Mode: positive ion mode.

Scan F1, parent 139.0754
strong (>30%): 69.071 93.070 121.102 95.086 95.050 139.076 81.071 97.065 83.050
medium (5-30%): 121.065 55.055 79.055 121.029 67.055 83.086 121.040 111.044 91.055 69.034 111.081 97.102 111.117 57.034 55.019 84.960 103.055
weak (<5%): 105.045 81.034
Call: Likely formula C8H10O2 ([M+H]+, ion C8H11O2+). tR 12.0 min.
Peak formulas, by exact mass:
55.019: C3H3O+
55.055: C4H7+
57.034: C3H5O+
67.055: C5H7+
69.034: C4H5O+
69.071: C5H9+
79.055: C6H7+
81.071: C6H9+
83.050: C5H7O+
83.086: C6H11+
91.055: C7H7+
93.070: C7H9+
95.050: C6H7O+
95.086: C7H11+
97.065: C6H9O+
103.055: C8H7+
111.044: C6H7O2+
111.081: C7H11O+
121.065: C8H9O+
139.076: precursor

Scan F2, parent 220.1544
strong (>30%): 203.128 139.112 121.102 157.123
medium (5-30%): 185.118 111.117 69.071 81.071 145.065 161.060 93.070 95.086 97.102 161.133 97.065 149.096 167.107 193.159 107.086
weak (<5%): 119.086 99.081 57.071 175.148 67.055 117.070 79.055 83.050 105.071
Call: Likely formula C10H18O4 ([M+NH4]+, ion C10H22NO4+). Class: Fatty Acyls. tR 12.1 min.
Peak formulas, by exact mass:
69.071: C5H9+
81.071: C6H9+
93.070: C7H9+
95.086: C7H11+
97.065: C6H9O+
97.102: C7H13+
107.086: C8H11+
111.117: C8H15+
119.086: C9H11+
121.102: C9H13+
139.112: C9H15O+
149.096: C10H13O+
157.123: C9H17O2+
167.107: C10H15O2+
185.118: C10H17O3+
203.128: C10H19O4+

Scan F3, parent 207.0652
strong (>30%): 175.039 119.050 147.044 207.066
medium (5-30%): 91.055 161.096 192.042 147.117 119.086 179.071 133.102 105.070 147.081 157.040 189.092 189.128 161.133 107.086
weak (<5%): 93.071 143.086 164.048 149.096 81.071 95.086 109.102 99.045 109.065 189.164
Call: The ion is C11H11O4+. Class: Cinnamic acids and derivatives. tR 11.9 min.
Peak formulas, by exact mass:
91.055: C7H7+
93.071: C7H9+
105.070: C8H9+
107.086: C8H11+
119.050: C8H7O+
119.086: C9H11+
147.044: C9H7O2+
175.039: C10H7O3+
179.071: C10H11O3+
192.042: C10H8O4+•
207.066: precursor

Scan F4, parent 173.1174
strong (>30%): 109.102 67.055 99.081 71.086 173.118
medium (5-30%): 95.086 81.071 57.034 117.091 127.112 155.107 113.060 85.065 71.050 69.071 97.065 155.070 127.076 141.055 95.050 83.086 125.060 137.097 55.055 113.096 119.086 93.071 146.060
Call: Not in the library, but it fragments like FA 9:2 offset by +18.0106 = +H2O. That gives C9H17O3+. The link is tentative. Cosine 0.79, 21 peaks. tR 12.0 min.
Peak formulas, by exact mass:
55.055: C4H7+
57.034: C3H5O+
67.055: C5H7+
69.071: C5H9+
71.050: C4H7O+
81.071: C6H9+
83.086: C6H11+
85.065: C5H9O+
93.071: C7H9+
95.050: C6H7O+
95.086: C7H11+
97.065: C6H9O+
99.081: C6H11O+
109.102: C8H13+
113.060: C6H9O2+
113.096: C7H13O+
117.091: C6H13O2+
119.086: C9H11+
127.076: C7H11O2+
127.112: C8H15O+
137.097: C9H13O+
155.107: C9H15O2+
173.118: precursor

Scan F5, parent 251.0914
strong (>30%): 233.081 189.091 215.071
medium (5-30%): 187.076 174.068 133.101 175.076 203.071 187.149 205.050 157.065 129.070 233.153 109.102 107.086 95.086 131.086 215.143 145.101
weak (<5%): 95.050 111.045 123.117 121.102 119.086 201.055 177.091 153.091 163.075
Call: Likely formula C13H14O5 ([M+H]+, ion C13H15O5+). tR 11.9 min.
Peak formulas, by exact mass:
95.050: C6H7O+
95.086: C7H11+
107.086: C8H11+
111.045: C6H7O2+
119.086: C9H11+
121.102: C9H13+
129.070: C10H9+
131.086: C10H11+
133.101: C10H13+
145.101: C11H13+
153.091: C9H13O2+
157.065: C11H9O+
174.068: C11H10O2+•
175.076: C11H11O2+
177.091: C11H13O2+
187.076: C12H11O2+
189.091: C12H13O2+
201.055: C12H9O3+
203.071: C12H11O3+
205.050: C11H9O4+
215.071: C13H11O3+
233.081: C13H13O4+

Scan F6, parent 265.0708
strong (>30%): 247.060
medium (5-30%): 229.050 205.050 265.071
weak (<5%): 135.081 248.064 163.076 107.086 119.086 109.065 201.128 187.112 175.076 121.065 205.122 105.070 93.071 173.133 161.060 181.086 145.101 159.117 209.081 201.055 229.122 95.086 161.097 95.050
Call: Likely formula C13H12O6 ([M+H]+, ion C13H13O6+). tR 12.0 min.
Peak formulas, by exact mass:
135.081: C9H11O+
163.076: C10H11O2+
205.050: C11H9O4+
229.050: C13H9O4+
247.060: C13H11O5+
265.071: precursor

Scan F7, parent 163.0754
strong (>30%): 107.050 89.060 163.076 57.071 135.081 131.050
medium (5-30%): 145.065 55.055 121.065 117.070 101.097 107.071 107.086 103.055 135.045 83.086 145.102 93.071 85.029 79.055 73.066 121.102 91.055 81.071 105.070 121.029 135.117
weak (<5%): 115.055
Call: The ion is C10H11O2+. tR 12.0 min.
Peak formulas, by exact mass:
55.055: C4H7+
79.055: C6H7+
81.071: C6H9+
85.029: C4H5O2+
91.055: C7H7+
93.071: C7H9+
103.055: C8H7+
105.070: C8H9+
107.050: C7H7O+
107.086: C8H11+
115.055: C9H7+
117.070: C9H9+
121.029: C7H5O2+
121.065: C8H9O+
131.050: C9H7O+
135.045: C8H7O2+
135.081: C9H11O+
145.065: C10H9O+
163.076: precursor

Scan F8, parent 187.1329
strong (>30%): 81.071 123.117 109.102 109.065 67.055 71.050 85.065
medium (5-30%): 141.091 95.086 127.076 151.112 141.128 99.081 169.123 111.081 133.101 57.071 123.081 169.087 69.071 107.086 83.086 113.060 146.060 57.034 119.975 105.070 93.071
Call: The ion is C10H19O3+. tR 11.8 min.
Peak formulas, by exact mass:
57.034: C3H5O+
57.071: C4H9+
67.055: C5H7+
69.071: C5H9+
71.050: C4H7O+
81.071: C6H9+
83.086: C6H11+
85.065: C5H9O+
93.071: C7H9+
95.086: C7H11+
99.081: C6H11O+
105.070: C8H9+
107.086: C8H11+
109.065: C7H9O+
109.102: C8H13+
111.081: C7H11O+
113.060: C6H9O2+
123.081: C8H11O+
123.117: C9H15+
127.076: C7H11O2+
133.101: C10H13+
141.091: C8H13O2+
141.128: C9H17O+
151.112: C10H15O+
169.123: C10H17O2+

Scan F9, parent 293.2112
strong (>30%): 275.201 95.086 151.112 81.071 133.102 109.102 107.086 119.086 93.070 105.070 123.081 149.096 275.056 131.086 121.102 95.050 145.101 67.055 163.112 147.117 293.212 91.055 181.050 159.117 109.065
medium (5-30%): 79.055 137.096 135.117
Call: The ion is C18H29O3+. Class: Fatty Acyls. tR 12.0 min.
Peak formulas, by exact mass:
67.055: C5H7+
79.055: C6H7+
81.071: C6H9+
91.055: C7H7+
93.070: C7H9+
95.050: C6H7O+
95.086: C7H11+
105.070: C8H9+
107.086: C8H11+
109.065: C7H9O+
109.102: C8H13+
119.086: C9H11+
121.102: C9H13+
123.081: C8H11O+
131.086: C10H11+
133.102: C10H13+
135.117: C10H15+
137.096: C9H13O+
145.101: C11H13+
147.117: C11H15+
149.096: C10H13O+
151.112: C10H15O+
159.117: C12H15+
163.112: C11H15O+
275.201: C18H27O2+
293.212: precursor

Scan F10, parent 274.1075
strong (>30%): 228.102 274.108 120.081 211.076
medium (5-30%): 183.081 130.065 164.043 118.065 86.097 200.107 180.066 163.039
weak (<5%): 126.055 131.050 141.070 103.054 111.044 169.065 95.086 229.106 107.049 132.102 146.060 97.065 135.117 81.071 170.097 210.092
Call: Likely formula C15H15NO4 ([M+H]+, ion C15H16NO4+). Class: Carboxylic acids and derivatives. tR 11.9 min.
Peak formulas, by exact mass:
118.065: C8H8N+
120.081: C8H10N+
126.055: C6H8NO2+
130.065: C9H8N+
131.050: C9H7O+
141.070: C11H9+
163.039: C9H7O3+
180.066: C9H10NO3+
183.081: C13H11O+
200.107: C13H14NO+
211.076: C14H11O2+
228.102: C14H14NO2+
274.108: precursor

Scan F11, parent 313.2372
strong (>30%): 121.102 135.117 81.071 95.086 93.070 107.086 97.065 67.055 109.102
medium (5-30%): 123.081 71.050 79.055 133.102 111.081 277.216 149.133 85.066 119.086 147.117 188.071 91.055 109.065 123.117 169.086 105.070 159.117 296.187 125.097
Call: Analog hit: FA 18:2;O | [M+H]+ | delta +15.9949 | +O. Ion C18H33O4+, neutral C18H32O4. The formula is firmer than the structure. tR 12.1 min.
Peak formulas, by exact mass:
67.055: C5H7+
71.050: C4H7O+
79.055: C6H7+
81.071: C6H9+
85.066: C5H9O+
91.055: C7H7+
93.070: C7H9+
95.086: C7H11+
97.065: C6H9O+
105.070: C8H9+
107.086: C8H11+
109.065: C7H9O+
109.102: C8H13+
111.081: C7H11O+
119.086: C9H11+
121.102: C9H13+
123.081: C8H11O+
123.117: C9H15+
125.097: C8H13O+
133.102: C10H13+
135.117: C10H15+
147.117: C11H15+
149.133: C11H17+
159.117: C12H15+
277.216: C18H29O2+

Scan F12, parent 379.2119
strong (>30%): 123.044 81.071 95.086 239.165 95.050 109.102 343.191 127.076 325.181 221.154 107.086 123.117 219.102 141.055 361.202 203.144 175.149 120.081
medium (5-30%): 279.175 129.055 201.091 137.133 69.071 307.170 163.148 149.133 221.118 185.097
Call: Formula C21H30O6 ([M+H]+), rings plus double bonds: 7. No structure assigned. tR 11.9 min.
Peak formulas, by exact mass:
69.071: C5H9+
81.071: C6H9+
95.050: C6H7O+
95.086: C7H11+
107.086: C8H11+
109.102: C8H13+
123.044: C7H7O2+
123.117: C9H15+
127.076: C7H11O2+
129.055: C6H9O3+
137.133: C10H17+
141.055: C7H9O3+
149.133: C11H17+
163.148: C12H19+
175.149: C13H19+
185.097: C13H13O+
201.091: C13H13O2+
203.144: C14H19O+
219.102: C13H15O3+
221.118: C13H17O3+
221.154: C14H21O2+
239.165: C14H23O3+
279.175: C20H23O+
307.170: C21H23O2+
325.181: C21H25O3+
343.191: C21H27O4+
361.202: C21H29O5+

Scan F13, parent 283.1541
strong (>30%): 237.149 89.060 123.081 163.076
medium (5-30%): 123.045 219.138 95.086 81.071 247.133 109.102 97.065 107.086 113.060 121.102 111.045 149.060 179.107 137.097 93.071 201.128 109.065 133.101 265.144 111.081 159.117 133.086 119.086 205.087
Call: The ion is C15H23O5+. tR 12.0 min.
Peak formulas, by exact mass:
81.071: C6H9+
89.060: C4H9O2+
93.071: C7H9+
95.086: C7H11+
97.065: C6H9O+
107.086: C8H11+
109.065: C7H9O+
109.102: C8H13+
111.045: C6H7O2+
111.081: C7H11O+
113.060: C6H9O2+
119.086: C9H11+
121.102: C9H13+
123.045: C7H7O2+
123.081: C8H11O+
133.086: C6H13O3+
133.101: C10H13+
137.097: C9H13O+
149.060: C9H9O2+
159.117: C12H15+
163.076: C10H11O2+
179.107: C11H15O2+
201.128: C14H17O+
205.087: C12H13O3+
219.138: C14H19O2+
237.149: C14H21O3+
247.133: C15H19O3+
265.144: C15H21O4+

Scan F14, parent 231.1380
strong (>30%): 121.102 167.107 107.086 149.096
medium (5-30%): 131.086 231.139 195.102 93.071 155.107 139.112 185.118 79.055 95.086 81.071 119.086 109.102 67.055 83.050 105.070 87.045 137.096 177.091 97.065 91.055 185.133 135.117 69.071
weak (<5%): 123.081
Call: The ion is C15H19O2+. tR 11.9 min.
Peak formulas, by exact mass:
67.055: C5H7+
69.071: C5H9+
79.055: C6H7+
81.071: C6H9+
83.050: C5H7O+
87.045: C4H7O2+
91.055: C7H7+
93.071: C7H9+
95.086: C7H11+
97.065: C6H9O+
105.070: C8H9+
107.086: C8H11+
109.102: C8H13+
119.086: C9H11+
121.102: C9H13+
123.081: C8H11O+
131.086: C10H11+
135.117: C10H15+
137.096: C9H13O+
139.112: C9H15O+
149.096: C10H13O+
155.107: C9H15O2+
167.107: C10H15O2+
177.091: C11H13O2+
185.133: C14H17+
231.139: precursor

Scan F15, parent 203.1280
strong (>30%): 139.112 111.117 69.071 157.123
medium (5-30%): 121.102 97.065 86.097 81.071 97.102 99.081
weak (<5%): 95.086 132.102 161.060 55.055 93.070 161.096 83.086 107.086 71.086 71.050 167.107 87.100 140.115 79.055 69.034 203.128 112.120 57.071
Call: Likely formula C10H18O4 ([M+H]+, ion C10H19O4+). tR 12.0 min.
Peak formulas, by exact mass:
69.071: C5H9+
81.071: C6H9+
95.086: C7H11+
97.065: C6H9O+
97.102: C7H13+
99.081: C6H11O+
111.117: C8H15+
121.102: C9H13+
139.112: C9H15O+
157.123: C9H17O2+
203.128: precursor

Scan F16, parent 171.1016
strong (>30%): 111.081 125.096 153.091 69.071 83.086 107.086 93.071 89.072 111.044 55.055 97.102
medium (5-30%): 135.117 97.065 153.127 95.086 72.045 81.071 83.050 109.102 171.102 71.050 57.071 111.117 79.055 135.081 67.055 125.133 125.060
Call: The ion is C9H15O3+. tR 12.1 min.
Peak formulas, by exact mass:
55.055: C4H7+
57.071: C4H9+
67.055: C5H7+
69.071: C5H9+
71.050: C4H7O+
79.055: C6H7+
81.071: C6H9+
83.050: C5H7O+
83.086: C6H11+
93.071: C7H9+
95.086: C7H11+
97.065: C6H9O+
97.102: C7H13+
107.086: C8H11+
109.102: C8H13+
111.044: C6H7O2+
111.081: C7H11O+
125.060: C7H9O2+
125.096: C8H13O+
135.081: C9H11O+
153.091: C9H13O2+
171.102: precursor

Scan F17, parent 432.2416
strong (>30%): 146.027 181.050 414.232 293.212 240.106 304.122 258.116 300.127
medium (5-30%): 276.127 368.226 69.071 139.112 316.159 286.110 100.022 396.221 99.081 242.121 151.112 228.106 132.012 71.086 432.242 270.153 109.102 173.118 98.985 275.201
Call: Likely formula C21H37NO6S ([M+H]+, ion C21H38NO6S+). tR 12.1 min.
Peak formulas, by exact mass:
69.071: C5H9+
71.086: C5H11+
99.081: C6H11O+
100.022: C4H6NS+
109.102: C8H13+
132.012: C4H6NO2S+
139.112: C9H15O+
146.027: C5H8NO2S+
151.112: C10H15O+
173.118: C9H17O3+
181.050: C9H9O4+
228.106: C11H18NO2S+
240.106: C12H18NO2S+
242.121: C12H20NO2S+
258.116: C12H20NO3S+
270.153: C14H24NO2S+
275.201: C18H27O2+
276.127: C12H22NO4S+
286.110: C13H20NO4S+
293.212: C18H29O3+
300.127: C14H22NO4S+
304.122: C13H22NO5S+
316.159: C15H26NO4S+
368.226: C20H34NO3S+
396.221: C21H34NO4S+
414.232: C21H36NO5S+
432.242: precursor

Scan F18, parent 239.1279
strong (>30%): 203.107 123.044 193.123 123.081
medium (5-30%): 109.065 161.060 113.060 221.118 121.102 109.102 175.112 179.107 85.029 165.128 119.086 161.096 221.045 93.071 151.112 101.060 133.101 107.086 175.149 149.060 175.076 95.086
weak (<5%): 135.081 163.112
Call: Likely formula C13H18O4 ([M+H]+, ion C13H19O4+). tR 12.0 min.
Peak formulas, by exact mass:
85.029: C4H5O2+
93.071: C7H9+
95.086: C7H11+
101.060: C5H9O2+
107.086: C8H11+
109.065: C7H9O+
109.102: C8H13+
113.060: C6H9O2+
119.086: C9H11+
121.102: C9H13+
123.044: C7H7O2+
123.081: C8H11O+
133.101: C10H13+
135.081: C9H11O+
149.060: C9H9O2+
151.112: C10H15O+
161.060: C10H9O2+
161.096: C11H13O+
163.112: C11H15O+
165.128: C11H17O+
175.076: C11H11O2+
175.112: C12H15O+
179.107: C11H15O2+
193.123: C12H17O2+
203.107: C13H15O2+
221.118: C13H17O3+

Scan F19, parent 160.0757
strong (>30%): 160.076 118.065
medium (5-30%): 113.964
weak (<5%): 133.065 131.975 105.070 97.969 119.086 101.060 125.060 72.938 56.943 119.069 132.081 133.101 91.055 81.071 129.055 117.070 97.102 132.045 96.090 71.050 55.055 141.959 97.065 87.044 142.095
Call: Likely formula C10H9NO ([M+H]+, ion C10H10NO+). tR 11.9 min.
Peak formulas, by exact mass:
105.070: C8H9+
118.065: C8H8N+
133.065: C9H9O+
160.076: precursor

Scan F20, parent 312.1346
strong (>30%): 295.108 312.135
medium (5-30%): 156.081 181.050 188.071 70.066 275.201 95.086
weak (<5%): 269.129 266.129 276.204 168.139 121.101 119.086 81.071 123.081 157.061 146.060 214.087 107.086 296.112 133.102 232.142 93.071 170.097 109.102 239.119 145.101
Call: Likely formula C17H17N3O3 ([M+H]+, ion C17H18N3O3+). tR 12.0 min.
Peak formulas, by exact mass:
70.066: C4H8N+
95.086: C7H11+
121.101: C9H13+
156.081: C11H10N+
181.050: C7H7N3O3+•
188.071: C11H10NO2+
266.129: C16H16N3O+
269.129: C16H17N2O2+
295.108: C17H15N2O3+
312.135: precursor

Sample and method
Sample origin: Mus musculus
Instrument: Q-Exactive
Study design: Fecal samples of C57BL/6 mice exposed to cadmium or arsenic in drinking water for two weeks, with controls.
Method: nanoLC Q-Exactive positive DDA
Medium: drinking water
Time: 2 weeks exposure
Strain: C57BL/6
Material: feces
Study: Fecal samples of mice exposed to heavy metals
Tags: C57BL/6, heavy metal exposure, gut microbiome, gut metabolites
